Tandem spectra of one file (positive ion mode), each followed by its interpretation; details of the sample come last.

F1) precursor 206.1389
mz[76.0760]=100 = C3H10NO+ (loss of C6H10O3)
mz[85.0649]=6 = C5H9O+ (loss of C4H11NO3)
mz[102.0551]=30 = C4H8NO2+ (loss of C5H12O2)
mz[103.0754]=5 = C5H11O2+ (loss of C4H9NO2)
mz[128.0708]=7
mz[132.0658]=6
mz[146.0815]=7
mz[170.1177]=23 = C9H16NO2+ (loss of 2 H2O)
mz[188.1283]=50 = C9H18NO3+ (loss of H2O)
mz[206.1388]=84 = precursor
Annotation: [M+H]+ of C9H19NO4. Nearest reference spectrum Dexpanthenol, CC(C)(CO)C(O)C(=O)NCCCO; the fit is partial, so an isomer is as likely. Eluted at 1.5 min.

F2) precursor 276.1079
mz[96.0446]=4 = C5H6NO+ (loss of C6H12O6)
mz[98.0604]=6 = C5H8NO+ (loss of C6H10O6)
mz[99.0441]=7 = C5H7O2+ (loss of C6H11NO5)
mz[126.0551]=17 = C6H8NO2+ (loss of C5H10O5)
mz[138.0551]=100 = C7H8NO2+ (loss of C4H10O5)
mz[144.0658]=19 = C6H10NO3+ (loss of C5H8O4)
mz[168.0656]=15 = C8H10NO3+ (loss of C3H8O4)
mz[186.0763]=10 = C8H12NO4+ (loss of C3H6O3)
mz[241.1071]=7
Annotation: Ion formula C11H18NO7+; adduct and structure open. Confidence 1.00. Eluted at 1.5 min.

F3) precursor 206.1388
mz[76.0760]=100 = C3H10NO+ (loss of C6H10O3)
mz[85.0650]=5 = C5H9O+ (loss of C4H11NO3)
mz[95.0492]=5 = C6H7O+ (loss of C3H13NO3)
mz[102.0551]=31 = C4H8NO2+ (piece *C(=O)NCCCO)
mz[103.0755]=6 = C5H11O2+ (piece *C(O)C(C)(C)CO)
mz[170.1177]=23 = C9H16NO2+ (loss of 2 H2O)
mz[188.1283]=50 = C9H18NO3+ (loss of H2O)
mz[206.1388]=90 = precursor
Annotation: [M+H]+, C9H19NO4, CC(C)(CO)C(O)C(=O)NCCCO, Dexpanthenol [level 2]. Eluted at 1.9 min.

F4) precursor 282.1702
mz[149.0963]=16 = C10H13O+ (loss of C5H11NO3)
mz[151.0755]=17 = C9H11O2+ (loss of C6H13NO2)
mz[178.0864]=30 = C10H12NO2+ (loss of C5H12O2)
mz[191.1068]=11 = C12H15O2+ (loss of C3H9NO2)
mz[194.1178]=20 = C11H16NO2+ (loss of C4H8O2)
mz[224.0920]=27 = C11H14NO4+ (loss of C4H10)
mz[236.1283]=62 = C13H18NO3+ (loss of C2H6O)
mz[240.1230]=12 = C12H18NO4+ (loss of C3H6)
mz[264.1234]=9
mz[282.1700]=100 = precursor
Annotation: Ion formula C15H24NO4+; adduct and structure open. Confidence 1.00. Eluted at 2.0 min.

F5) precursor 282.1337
mz[149.0964]=9 = C10H13O+ (loss of C4H7NO4)
mz[151.0756]=9 = C9H11O2+ (loss of C5H9NO3)
mz[178.0865]=12 = C10H12NO2+ (loss of C4H8O3)
mz[191.1071]=6 = C12H15O2+ (loss of C2H5NO3)
mz[194.1178]=10 = C11H16NO2+ (loss of C3H4O3)
mz[224.0921]=13 = C11H14NO4+ (loss of C3H6O)
mz[236.1284]=28 = C13H18NO3+ (loss of CH2O2)
mz[240.1232]=5 = C12H18NO4+ (loss of C2H2O)
mz[264.1237]=3 = C14H18NO4+ (loss of H2O)
mz[282.1342]=100 = precursor
Annotation: Likely formula C14H19NO5 ([M+H]+, ion C14H20NO5+). Class: Carboxylic acids and derivatives. Confidence 0.95. Eluted at 2.0 min.
Structure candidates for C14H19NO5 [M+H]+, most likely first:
CC(=O)C=CC=C(C)C1CNC(C(=O)O)C1CC(=O)O (in silico): 0.22
something else: 0.78

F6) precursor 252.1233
mz[102.0551]=12 = C4H8NO2+ (loss of C9H10O2)
mz[113.0597]=12 = C6H9O2+ (loss of C7H9NO2)
mz[164.1439]=9 = C11H18N+ (loss of C2O4)
mz[178.0864]=31 = C10H12NO2+ (loss of C3H6O2)
mz[192.1019]=14 = C11H14NO2+ (loss of C2H4O2)
mz[206.0813]=11 = C11H12NO3+ (loss of C2H6O)
mz[234.0768]=12
mz[234.1128]=75 = C13H16NO3+ (loss of H2O)
mz[235.1076]=8
mz[252.1229]=100 = precursor
Annotation: Ion formula C13H18NO4+; adduct and structure open. Confidence 1.00. Eluted at 2.0 min.

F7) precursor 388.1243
mz[89.0599]=100 = C4H9O2+
mz[133.0861]=70 = C6H13O3+
mz[239.1492]=87
mz[289.1072]=39
mz[307.0815]=56 = C15H15O7+ (loss of CH7NO3)
mz[325.0923]=43 = C15H17O8+ (loss of CH5NO2)
mz[335.0758]=48 = C16H15O8+ (loss of 2 H2O + NH3)
mz[335.1132]=54
mz[353.0871]=69 = C16H17O9+ (loss of H2O + NH3)
mz[353.1243]=55
Annotation: Likely formula C16H18O10 ([M+NH4]+, ion C16H22NO10+). Confidence 0.97. Eluted at 2.1 min.

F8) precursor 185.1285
mz[98.0602]=7 = C5H8NO+ (loss of C4H9NO)
mz[100.0758]=6 = C5H10NO+ (loss of C4H7NO)
mz[125.1075]=27 = C7H13N2+ (loss of C2H4O2)
mz[126.0915]=100 = C7H12NO+ (loss of C2H5NO)
mz[143.1181]=13 = C7H15N2O+ (loss of C2H2O)
mz[185.1286]=23 = precursor
Annotation: Ion formula C9H17N2O2+; adduct and structure open. Class: Pyrrolidines. Confidence 1.00. Eluted at 2.1 min.

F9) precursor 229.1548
mz[84.0446]=62 = C4H6NO+ (loss of C7H15NO2)
mz[86.0966]=17 = C5H12N+ (loss of C6H9NO3)
mz[116.0708]=30 = C5H10NO2+ (loss of C6H11NO)
mz[118.0864]=54 = C5H12NO2+ (loss of C6H9NO)
mz[138.0915]=10 = C8H12NO+ (loss of C3H9NO2)
mz[155.1180]=9 = C8H15N2O+ (loss of C3H6O2)
mz[183.1131]=100 = C9H15N2O2+ (loss of C2H6O)
mz[229.1545]=37 = precursor
Annotation: Tentative composition C11H21N2O3+. Confidence 0.83. Eluted at 2.2 min.

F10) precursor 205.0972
mz[118.0652]=9 = C8H8N+ (loss of C3H5NO2)
mz[144.0809]=12 = C10H10N+ (loss of CH3NO2)
mz[146.0602]=76 = C9H8NO+ (loss of C2H5NO)
mz[159.0920]=7 = C10H11N2+ (loss of CH2O2)
mz[170.0603]=4 = C11H8NO+ (loss of H2O + NH3)
mz[188.0708]=100 = C11H10NO2+ (loss of NH3)
mz[205.0973]=14 = precursor
Annotation: Tryptophan, C11H12N2O2, [M+H]+, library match (level 2). SMILES OC(=O)C(N)Cc1c[nH]c2ccccc12 The spectrum does not separate it from O=C(O)CNCc1c[nH]c2ccccc12. Eluted at 2.2 min.

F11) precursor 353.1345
mz[138.0551]=28 = C7H8NO2+
mz[307.1287]=22 = C15H19N2O5+ (loss of CH2O2)
mz[309.1450]=36 = C15H21N2O5+ (loss of CO2)
mz[317.1120]=19
mz[318.0993]=17
mz[335.1240]=86 = C16H19N2O6+ (loss of H2O)
mz[335.1620]=16
mz[336.1109]=37
mz[336.1520]=16
mz[353.1340]=100 = precursor
Annotation: Ion formula C16H21N2O7+; adduct and structure open. Confidence 0.99. Eluted at 2.3 min.

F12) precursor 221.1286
mz[89.0599]=7
mz[101.0599]=3 = C5H9O2+ (loss of C7H8N2)
mz[111.0442]=3 = C6H7O2+ (loss of C6H10N2)
mz[146.0841]=3
mz[175.0873]=3 = C10H11N2O+ (loss of C2H6O)
mz[175.1233]=12 = C11H15N2+ (loss of CH2O2)
mz[193.1337]=4 = C11H17N2O+ (loss of CO)
mz[203.0801]=3
mz[203.1181]=39 = C12H15N2O+ (loss of H2O)
mz[221.1285]=100 = precursor
Annotation: Ion formula C12H17N2O2+; adduct and structure open. Confidence 0.98. Eluted at 2.3 min.

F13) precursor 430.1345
mz[331.0815]=46 = C17H15O7+ (loss of CH9NO4)
mz[331.1181]=47
mz[349.0925]=85 = C17H17O8+ (loss of CH7NO3)
mz[359.1133]=45
mz[367.1013]=54
mz[377.0865]=79 = C18H17O9+ (loss of 2 H2O + NH3)
mz[377.1244]=78
mz[395.0971]=100 = C18H19O10+ (loss of H2O + NH3)
mz[395.1358]=82
mz[413.1010]=53
Annotation: Likely formula C18H20O11 ([M+NH4]+, ion C18H24NO11+). Confidence 0.96. Eluted at 2.3 min.

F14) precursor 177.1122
mz[81.0337]=10 = C5H5O+ (loss of C3H12O3)
mz[87.0443]=5 = C4H7O2+ (loss of C4H10O2)
mz[89.0598]=100 = C4H9O2+ (loss of C4H8O2)
mz[113.0597]=33 = C6H9O2+ (loss of C2H8O2)
mz[131.0603]=6
mz[131.0853]=7
mz[133.0863]=7 = C6H13O3+ (loss of C2H4O)
mz[149.0235]=47
mz[159.0921]=9
mz[177.1136]=12 = precursor
Annotation: Ion formula C8H17O4+; adduct and structure open. Confidence 0.97. Eluted at 2.4 min.

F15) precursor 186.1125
mz[85.0649]=12 = C5H9O+ (loss of C4H7NO2)
mz[93.0700]=8 = C7H9+ (loss of C2H7NO3)
mz[111.0805]=64 = C7H11O+ (loss of C2H5NO2)
mz[126.0914]=12 = C7H12NO+ (loss of C2H4O2)
mz[137.0598]=21 = C8H9O2+ (loss of CH7NO)
mz[151.0755]=11 = C9H11O2+ (loss of H2O + NH3)
mz[155.0703]=15 = C8H11O3+ (loss of CH5N)
mz[168.0214]=21
mz[168.1020]=98 = C9H14NO2+ (loss of H2O)
mz[186.1126]=100 = precursor
Annotation: Ion formula C9H16NO3+; adduct and structure open. Confidence 1.00. Eluted at 2.4 min.

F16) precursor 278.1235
mz[158.0813]=100 = C7H12NO3+ (loss of C4H8O4)
mz[204.0867]=7 = C8H14NO5+ (loss of C3H6O2)
Annotation: Likely formula C11H19NO7 ([M+H]+, ion C11H20NO7+). Confidence 0.97. Eluted at 2.5 min.

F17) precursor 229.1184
mz[84.0445]=62 = C4H6NO+ (loss of C6H11NO3)
mz[116.0707]=5 = C5H10NO2+ (loss of C5H7NO2)
mz[118.0863]=53 = C5H12NO2+ (loss of C5H5NO2)
mz[138.0914]=11 = C8H12NO+ (loss of C2H5NO3)
mz[155.1180]=9 = C8H15N2O+ (loss of C2H2O3)
mz[183.1129]=100 = C9H15N2O2+ (loss of CH2O2)
mz[229.1176]=11 = precursor
Annotation: C10H16N2O4, [M+H]+: Pyroglutamylvaline or an isomer (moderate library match). CC(C)C(NC(=O)C1CCC(=O)N1)C(=O)O. Eluted at 2.5 min.

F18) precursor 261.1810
mz[84.0446]=4 = C4H6NO+ (loss of C8H19NO3)
mz[86.0966]=13 = C5H12N+ (loss of C7H13NO4)
mz[114.0915]=7 = C6H12NO+ (loss of C6H13NO3)
mz[132.1021]=100 = C6H14NO2+ (loss of C6H11NO2)
mz[156.1022]=56 = C8H14NO2+ (loss of C4H11NO2)
mz[243.1130]=9
mz[261.1840]=28 = precursor
Annotation: Ion formula C12H25N2O4+; adduct and structure open. Confidence 0.99. Eluted at 2.5 min.

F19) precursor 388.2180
mz[89.0598]=72 = C4H9O2+
mz[133.0860]=61 = C6H13O3+
mz[239.1492]=100 = C10H23O6+ (loss of C5H11NO4)
mz[289.1070]=13
mz[307.0815]=13
mz[307.1176]=13
mz[335.1129]=18
mz[353.0863]=16
mz[353.1238]=20
mz[388.2137]=14 = precursor
Annotation: Likely formula C15H30O10 ([M+NH4]+, ion C15H34NO10+). Confidence 0.95. Eluted at 2.6 min.

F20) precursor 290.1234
mz[96.0444]=5 = C5H6NO+ (loss of C7H14O6)
mz[98.0601]=6 = C5H8NO+ (loss of C7H12O6)
mz[126.0551]=16 = C6H8NO2+ (loss of C6H12O5)
mz[138.0551]=100 = C7H8NO2+ (loss of C5H12O5)
mz[144.0657]=20 = C6H10NO3+ (loss of C6H10O4)
mz[168.0656]=16 = C8H10NO3+ (loss of C4H10O4)
mz[186.0763]=11 = C8H12NO4+ (loss of C4H8O3)
mz[255.0866]=4 = C12H15O6+ (loss of H2O + NH3)
Annotation: Ion formula C12H20NO7+; adduct and structure open. Class: Organooxygen compounds. Confidence 1.00. Eluted at 2.6 min.

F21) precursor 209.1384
mz[89.0598]=61 = C4H9O2+ (loss of C5H12O3)
mz[103.0754]=100 = C5H11O2+ (loss of C4H10O3)
mz[133.0860]=21 = C6H13O3+ (loss of C3H8O2)
mz[147.1017]=6 = C7H15O3+ (loss of C2H6O2)
mz[164.1070]=6
mz[168.0657]=7
mz[191.0820]=7
mz[191.1175]=7
mz[192.1015]=5
Annotation: Likely formula C9H20O5 ([M+H]+, ion C9H21O5+). Confidence 0.99. Eluted at 2.6 min.
Structure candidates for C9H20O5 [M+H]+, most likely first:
COCCOCCOCCOCCO: 0.44
something else: 0.56

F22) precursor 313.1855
mz[87.0442]=7 = C4H7O2+
mz[89.0599]=100 = C4H9O2+
mz[101.0598]=31 = C5H9O2+
mz[133.0860]=68 = C6H13O3+ (loss of C7H16O5)
mz[145.0861]=23 = C7H13O3+ (loss of C6H16O5)
mz[151.0967]=16 = C6H15O4+ (loss of C7H14O4)
mz[278.1024]=10
mz[295.1283]=11
mz[296.1123]=17
mz[313.1841]=29 = precursor
Annotation: Likely formula C13H28O8 ([M+H]+, ion C13H29O8+). Class: Glycerolipids. Confidence 0.97. Eluted at 2.6 min.

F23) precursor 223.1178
mz[87.0442]=7 = C4H7O2+ (loss of C5H12O4)
mz[89.0598]=8 = C4H9O2+ (loss of C5H10O4)
mz[117.0547]=100 = C5H9O3+ (loss of C4H10O3)
Annotation: Likely formula C9H18O6 ([M+H]+, ion C9H19O6+). Class: Carboxylic acids and derivatives. Confidence 0.99. Eluted at 2.6 min.
Structure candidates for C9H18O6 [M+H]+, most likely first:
methyl 2-[2-[2-(2-hydroxyethoxy)ethoxy]ethoxy]acetate, COC(=O)COCCOCCOCCO: 0.22
2-[2-(2-hydroxyethoxy)ethoxy]ethyl 2-methoxyacetate, COCC(=O)OCCOCCOCCO: 0.12
something else: 0.66

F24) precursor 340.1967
mz[83.0494]=16 = C5H7O+
mz[87.0443]=52 = C4H7O2+
mz[89.0599]=38 = C4H9O2+
mz[99.0442]=32 = C5H7O2+
mz[111.0442]=45 = C6H7O2+
mz[131.0704]=20 = C6H11O3+
mz[133.0861]=16 = C6H13O3+
mz[155.0705]=23 = C8H11O3+ (loss of C6H19NO5)
mz[323.1229]=20
mz[323.1701]=100 = C14H27O8+ (loss of NH3)
Annotation: Likely formula C14H26O8 ([M+NH4]+, ion C14H30NO8+). Confidence 0.76. Eluted at 2.7 min.

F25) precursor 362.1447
mz[110.0602]=27 = C6H8NO+
mz[138.0551]=44 = C7H8NO2+
mz[156.0657]=100 = C7H10NO3+
mz[174.0763]=63 = C7H12NO4+ (loss of C8H12O5)
mz[216.0869]=93 = C9H14NO5+ (loss of C6H10O4)
mz[242.1021]=35 = C11H16NO5+ (loss of C4H8O4)
mz[281.1021]=34 = C14H17O6+ (loss of CH7NO3)
mz[302.1230]=46 = C13H20NO7+ (loss of C2H4O2)
mz[309.0970]=36 = C15H17O7+ (loss of 2 H2O + NH3)
mz[327.1074]=46 = C15H19O8+ (loss of H2O + NH3)
Annotation: Ion formula C15H24NO9+; adduct and structure open. Confidence 0.97. Eluted at 2.7 min.

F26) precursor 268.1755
mz[89.0598]=10 = C4H9O2+ (loss of C7H17NO4)
mz[101.0599]=100 = C5H9O2+ (loss of C6H17NO4)
mz[117.0548]=26 = C5H9O3+ (loss of C6H17NO3)
mz[133.0862]=8 = C6H13O3+ (loss of C5H13NO3)
mz[145.0860]=22 = C7H13O3+ (loss of C4H13NO3)
mz[206.1176]=11
mz[222.1129]=6
mz[223.1181]=21 = C9H19O6+ (loss of C2H7N)
mz[250.1082]=16
mz[251.1437]=14
Annotation: Likely formula C11H22O6 ([M+NH4]+, ion C11H26NO6+). Confidence 0.98. Eluted at 2.8 min.

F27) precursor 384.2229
mz[83.0494]=18 = C5H7O+
mz[87.0442]=62 = C4H7O2+
mz[89.0598]=65 = C4H9O2+
mz[99.0441]=43 = C5H7O2+
mz[111.0442]=46 = C6H7O2+
mz[133.0860]=37 = C6H13O3+
mz[155.0704]=28 = C8H11O3+
mz[349.1301]=23
mz[367.1434]=19
mz[367.1960]=100 = C16H31O9+ (loss of NH3)
Annotation: Likely formula C16H30O9 ([M+NH4]+, ion C16H34NO9+). Confidence 0.98. Eluted at 2.8 min.
Structure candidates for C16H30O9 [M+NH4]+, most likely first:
OCCOCCOCCOC=COC=COCCOCCOCCO: 0.13
something else: 0.87

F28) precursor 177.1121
mz[85.0285]=15 = C4H5O2+ (loss of C4H12O2)
mz[87.0443]=11 = C4H7O2+ (loss of C4H10O2)
mz[89.0599]=100 = C4H9O2+ (loss of C4H8O2)
mz[131.0857]=17
mz[133.0860]=10 = C6H13O3+ (loss of C2H4O)
mz[135.0799]=9
mz[149.0235]=72
mz[149.0591]=10
mz[149.0967]=13
mz[159.0554]=12
Annotation: Ion formula C8H17O4+; adduct and structure open. Confidence 0.97. Eluted at 2.8 min.

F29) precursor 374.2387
mz[89.0598]=100 = C4H9O2+
mz[101.0598]=40 = C5H9O2+
mz[133.0860]=64 = C6H13O3+
mz[145.0860]=37 = C7H13O3+
mz[151.0966]=9 = C6H15O4+
mz[195.1228]=8 = C8H19O5+ (loss of C7H17NO4)
mz[207.1227]=10
mz[321.0970]=8
mz[339.1075]=12
mz[357.2121]=52 = C15H33O9+ (loss of NH3)
Annotation: Likely formula C15H32O9 ([M+NH4]+, ion C15H36NO9+). Confidence 1.00. Eluted at 2.9 min.

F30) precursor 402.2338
mz[89.0598]=52 = C4H9O2+
mz[133.0860]=44 = C6H13O3+
mz[239.1492]=100 = C10H23O6+ (loss of C6H13NO4)
mz[303.1229]=7
mz[321.0970]=11
mz[339.1078]=8
mz[349.0918]=10
mz[349.1289]=13
mz[367.1022]=17
mz[367.1400]=10
Annotation: Likely formula C16H32O10 ([M+NH4]+, ion C16H36NO10+). Confidence 0.97. Eluted at 2.9 min.

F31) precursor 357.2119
mz[89.0599]=100 = C4H9O2+
mz[101.0598]=31 = C5H9O2+
mz[133.0860]=54 = C6H13O3+
mz[145.0861]=33 = C7H13O3+
mz[322.0951]=13
mz[322.1322]=14
mz[339.1157]=8
mz[340.1051]=13
mz[340.1426]=16
mz[357.2159]=29 = precursor
Annotation: Likely formula C15H32O9 ([M+H]+, ion C15H33O9+). Confidence 0.97. Eluted at 2.9 min.

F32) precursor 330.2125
mz[87.0442]=100 = C4H7O2+
mz[131.0704]=6 = C6H11O3+ (loss of C7H21NO5)
mz[175.0967]=28 = C8H15O4+ (loss of C5H17NO4)
mz[249.1124]=4
mz[263.1492]=7 = C12H23O6+ (loss of CH9NO2)
mz[277.1074]=5
mz[295.0816]=5
mz[295.1177]=8
mz[313.1291]=6
Annotation: Ion formula C13H32NO8+; adduct and structure open. This ion alone may not settle the call. Confidence 0.91. Eluted at 3.0 min.

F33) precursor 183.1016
mz[93.0700]=27 = C7H9+ (loss of C3H6O3)
mz[95.0856]=26 = C7H11+ (loss of C3H4O3)
mz[97.0649]=28 = C6H9O+ (loss of C4H6O2)
mz[99.0441]=100 = C5H7O2+ (loss of C5H8O)
mz[123.0805]=47 = C8H11O+ (loss of C2H4O2)
mz[125.0598]=62 = C7H9O2+ (loss of C3H6O)
mz[137.0962]=48 = C9H13O+ (loss of CH2O2)
mz[155.1068]=28 = C9H15O2+ (loss of CO)
mz[165.0911]=62 = C10H13O2+ (loss of H2O)
mz[183.1015]=54 = precursor
Annotation: Ion formula C10H15O3+; adduct and structure open. Confidence 1.00. Eluted at 3.1 min.

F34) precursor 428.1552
mz[83.0494]=21 = C5H7O+
mz[87.0442]=64 = C4H7O2+
mz[89.0598]=100 = C4H9O2+
mz[99.0442]=55 = C5H7O2+
mz[111.0442]=48 = C6H7O2+
mz[125.0599]=15 = C7H9O2+
mz[131.0704]=16 = C6H11O3+
mz[133.0860]=57 = C6H13O3+
mz[155.0704]=32 = C8H11O3+
mz[411.2228]=83
Annotation: Likely formula C19H22O10 ([M+NH4]+, ion C19H26NO10+). Confidence 0.94. Eluted at 3.1 min.

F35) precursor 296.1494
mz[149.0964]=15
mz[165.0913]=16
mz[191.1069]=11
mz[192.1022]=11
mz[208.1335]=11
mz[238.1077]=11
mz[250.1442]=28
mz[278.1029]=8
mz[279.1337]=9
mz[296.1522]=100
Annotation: No confident match or formula. Eluted at 3.1 min.

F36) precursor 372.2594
mz[89.0598]=100 = C4H9O2+
mz[103.0390]=12 = C4H7O3+
mz[133.0860]=90 = C6H13O3+
mz[177.1122]=24 = C8H17O4+ (loss of C8H21NO4)
mz[195.1229]=9 = C8H19O5+ (loss of C8H19NO3)
mz[319.1180]=10
mz[327.2015]=72 = C14H31O8+ (loss of C2H7N)
mz[337.0918]=9
mz[337.1290]=15
mz[355.1400]=8
Annotation: Likely formula C16H34O8 ([M+NH4]+, ion C16H38NO8+). Confidence 0.95. Eluted at 3.1 min.
Structure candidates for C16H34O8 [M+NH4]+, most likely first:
CCOCCOCCOCCOCCOCCOCCOCCO: 0.20
something else: 0.80

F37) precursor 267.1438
mz[87.0442]=5 = C4H7O2+ (loss of C7H16O5)
mz[89.0598]=24 = C4H9O2+ (loss of C7H14O5)
mz[117.0547]=100 = C5H9O3+ (loss of C6H14O4)
mz[124.0759]=4
mz[133.0860]=16 = C6H13O3+ (loss of C5H10O4)
mz[204.1019]=5
mz[222.1127]=6
mz[249.1242]=13
mz[250.1073]=10
Annotation: Likely formula C11H22O7 ([M+H]+, ion C11H23O7+). Confidence 0.98. Eluted at 3.2 min.
Structure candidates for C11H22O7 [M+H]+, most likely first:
COC(=O)COCCOCCOCCOCCO: 0.22
something else: 0.78

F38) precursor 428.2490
mz[83.0493]=19 = C5H7O+
mz[87.0442]=64 = C4H7O2+
mz[89.0598]=100 = C4H9O2+
mz[99.0441]=54 = C5H7O2+
mz[111.0441]=47 = C6H7O2+
mz[125.0598]=16 = C7H9O2+
mz[131.0703]=16 = C6H11O3+
mz[133.0860]=56 = C6H13O3+
mz[155.0703]=34 = C8H11O3+
mz[411.2225]=87 = C18H35O10+ (loss of NH3)
Annotation: Likely formula C18H34O10 ([M+NH4]+, ion C18H38NO10+). Confidence 0.98. Eluted at 3.2 min.

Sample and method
Source given for the study: Ocean Environmental Samples
Mass spectrometer: Q Exactive
Method: Q Exactive LC-MS
Data set: 220420 PlumesBlooms EnvMetabOrbi
Tags: Ocean
